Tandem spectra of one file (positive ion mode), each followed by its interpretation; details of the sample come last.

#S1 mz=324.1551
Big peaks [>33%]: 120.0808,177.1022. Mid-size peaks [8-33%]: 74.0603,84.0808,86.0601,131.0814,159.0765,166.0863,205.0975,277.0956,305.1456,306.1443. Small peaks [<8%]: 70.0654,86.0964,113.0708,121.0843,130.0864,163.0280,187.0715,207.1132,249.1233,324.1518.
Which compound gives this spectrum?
Peaks explained: 306.1443 C15H20N3O4+, 177.1022 C10H13N2O+, 166.0863 C9H12NO2+, 120.0808 C8H10N+. Ion C15H22N3O5+, likely [M+H]+ of C15H21N3O5; structure open. Estimated probability 0.96. Retention time: 1.0 min.
Candidates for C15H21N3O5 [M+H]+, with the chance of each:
  0.30 Gly-Phe-Thr, CC(O)C(NC(=O)C(Cc1ccccc1)NC(=O)CN)C(=O)O
  0.70 something else

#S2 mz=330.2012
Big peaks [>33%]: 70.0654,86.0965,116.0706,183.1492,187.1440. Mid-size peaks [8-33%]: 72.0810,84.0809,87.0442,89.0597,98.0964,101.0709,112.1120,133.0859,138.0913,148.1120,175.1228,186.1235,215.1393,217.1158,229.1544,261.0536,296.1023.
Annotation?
Peaks explained: 187.1440 C9H19N2O2+, 116.0706 C5H10NO2+. Ion C15H28N3O5+, likely [M+H]+ of C15H27N3O5; structure open. Likely class: Carboxylic acids and derivatives. Estimated probability 0.94. Retention time: 1.0 min.

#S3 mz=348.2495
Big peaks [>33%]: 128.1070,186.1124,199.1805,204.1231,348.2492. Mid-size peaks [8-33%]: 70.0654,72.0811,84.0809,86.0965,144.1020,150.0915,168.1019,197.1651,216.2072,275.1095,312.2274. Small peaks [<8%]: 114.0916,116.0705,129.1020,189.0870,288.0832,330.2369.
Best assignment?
Peaks explained: 199.1805 C11H23N2O+, 128.1070 C7H14NO+. Ion C16H34N3O5+, likely [M+H]+ of C16H33N3O5; structure open. Estimated probability 0.93. Retention time: 1.0 min.

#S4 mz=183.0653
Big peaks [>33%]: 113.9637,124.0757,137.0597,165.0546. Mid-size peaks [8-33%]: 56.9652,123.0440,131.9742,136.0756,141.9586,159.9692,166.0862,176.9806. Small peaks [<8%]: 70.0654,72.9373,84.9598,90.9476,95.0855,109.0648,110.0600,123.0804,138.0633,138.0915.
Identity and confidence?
Main product ions: 165.0546 C9H9O3+, 137.0597 C8H9O2+. Ion C9H11O4+, likely [M+H]+ of C9H10O4; structure open. Estimated probability 0.92. Retention time: 1.2 min.
Candidates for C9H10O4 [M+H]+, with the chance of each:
  0.11 Hydroxyphenyllactic acid, O=C(O)C(O)Cc1ccc(O)cc1
  0.08 3,5-Dihydroxyphenylpropionoic acid, O=C(O)CCc1cc(O)cc(O)c1
  0.06 O=C(O)CCc1ccc(O)cc1O
  0.05 Dihydrocaffeic acid, O=C(O)CCc1ccc(O)c(O)c1
  0.04 Dictyofuran A, Cc1cc2c(o1)CC(O)C(O)C2=O
  0.66 something else

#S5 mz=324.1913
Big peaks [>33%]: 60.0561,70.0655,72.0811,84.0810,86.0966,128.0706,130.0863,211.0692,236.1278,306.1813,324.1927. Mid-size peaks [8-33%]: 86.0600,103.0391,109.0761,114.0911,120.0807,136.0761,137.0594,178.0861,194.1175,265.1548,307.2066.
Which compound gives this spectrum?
Fragments: 306.1813 C16H24N3O3+, 236.1278 C13H18NO3+, 86.0966 C5H12N+, 72.0811 C4H10N+. Ion C16H26N3O4+, likely [M+H]+ of C16H25N3O4; structure open. Estimated probability 0.84. Retention time: 2.0 min.

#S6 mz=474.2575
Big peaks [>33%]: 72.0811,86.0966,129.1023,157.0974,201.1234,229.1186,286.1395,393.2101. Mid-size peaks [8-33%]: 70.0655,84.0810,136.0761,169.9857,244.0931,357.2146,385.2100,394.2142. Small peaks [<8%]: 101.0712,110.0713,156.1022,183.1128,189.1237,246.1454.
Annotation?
Assigned ions: 201.1234 C9H17N2O3+, 129.1023 C6H13N2O+, 86.0966 C5H12N+. Ion C20H36N5O8+, likely [M+H]+ of C20H35N5O8; structure open. Likely class: Polypeptides. Estimated probability 0.97. Retention time: 2.1 min.

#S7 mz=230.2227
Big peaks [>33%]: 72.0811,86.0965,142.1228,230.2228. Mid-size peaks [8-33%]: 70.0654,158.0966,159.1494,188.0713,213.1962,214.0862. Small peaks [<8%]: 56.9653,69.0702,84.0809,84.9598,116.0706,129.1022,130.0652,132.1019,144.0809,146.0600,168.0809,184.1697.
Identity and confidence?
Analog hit: N1-Acetylspermidine | CC(=O)NCCCNCCCCN | [M+H]+ | delta +42.0470 | +C3H6. 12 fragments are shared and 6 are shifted. Likely C12H27N3O, observed as [M+H]+. The formula is firmer than the structure. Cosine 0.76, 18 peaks. Retention time: 2.1 min.

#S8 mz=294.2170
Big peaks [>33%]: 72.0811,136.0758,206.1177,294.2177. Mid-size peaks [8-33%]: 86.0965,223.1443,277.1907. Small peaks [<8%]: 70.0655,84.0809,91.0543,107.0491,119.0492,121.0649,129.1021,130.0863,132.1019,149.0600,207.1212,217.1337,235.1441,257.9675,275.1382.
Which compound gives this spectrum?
Main product ions: 277.1907 C16H25N2O2+, 223.1443 C12H19N2O2+, 206.1177 C12H16NO2+, 136.0758 C8H10NO+, 86.0965 C5H12N+, 72.0811 C4H10N+. Ion formula C16H28N3O2+; adduct and structure open. Estimated probability 1.00. Retention time: 2.1 min.

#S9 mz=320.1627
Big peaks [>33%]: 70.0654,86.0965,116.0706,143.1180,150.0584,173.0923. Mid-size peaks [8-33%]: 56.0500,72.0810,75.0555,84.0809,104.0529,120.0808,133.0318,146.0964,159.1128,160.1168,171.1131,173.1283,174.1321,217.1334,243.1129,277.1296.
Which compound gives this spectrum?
Fragments: 143.1180 C7H15N2O+, 86.0965 C5H12N+. Ion C13H26N3O4S+, likely [M+H]+ of C13H25N3O4S; structure open. Estimated probability 0.96. Retention time: 2.1 min.
Candidates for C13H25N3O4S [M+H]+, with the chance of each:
  0.17 Gly-Ile-Met, CCC(C)C(NC(=O)CN)C(=O)NC(CCSC)C(=O)O
  0.83 something else

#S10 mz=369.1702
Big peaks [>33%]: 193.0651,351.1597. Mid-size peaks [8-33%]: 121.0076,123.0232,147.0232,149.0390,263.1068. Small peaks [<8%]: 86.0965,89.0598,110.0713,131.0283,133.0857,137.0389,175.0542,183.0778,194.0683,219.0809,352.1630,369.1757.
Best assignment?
Unassigned. Retention time: 2.2 min.

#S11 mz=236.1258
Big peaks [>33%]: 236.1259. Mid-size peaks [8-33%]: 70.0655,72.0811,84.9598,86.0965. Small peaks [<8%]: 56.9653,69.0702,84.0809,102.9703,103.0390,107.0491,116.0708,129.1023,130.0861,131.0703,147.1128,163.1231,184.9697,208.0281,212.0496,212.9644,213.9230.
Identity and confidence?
Ion formula C11H19NNaO3+; adduct and structure open. This ion alone may not settle the call. Estimated probability 0.97. Retention time: 2.3 min.

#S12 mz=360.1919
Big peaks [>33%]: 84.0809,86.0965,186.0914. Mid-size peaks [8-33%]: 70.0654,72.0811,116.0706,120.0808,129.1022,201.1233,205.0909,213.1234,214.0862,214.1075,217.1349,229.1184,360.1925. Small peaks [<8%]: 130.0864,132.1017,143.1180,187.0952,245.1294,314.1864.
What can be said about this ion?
Fragment formulas: 186.0914 C12H12NO+, 86.0965 C5H12N+, 84.0809 C5H10N+, 72.0811 C4H10N+. Ion formula C19H26N3O4+; adduct and structure open. Estimated probability 0.92. Retention time: 2.4 min.

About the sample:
Organism or sample type: Homo sapiens
Acquired on: Q Exactive
Study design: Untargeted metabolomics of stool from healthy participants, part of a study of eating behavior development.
Extract: ethanol-water (9:1)
Clinical group: healthy
Material: stool
Method: C18 RP-UHPLC, Q Exactive, positive mode
Title: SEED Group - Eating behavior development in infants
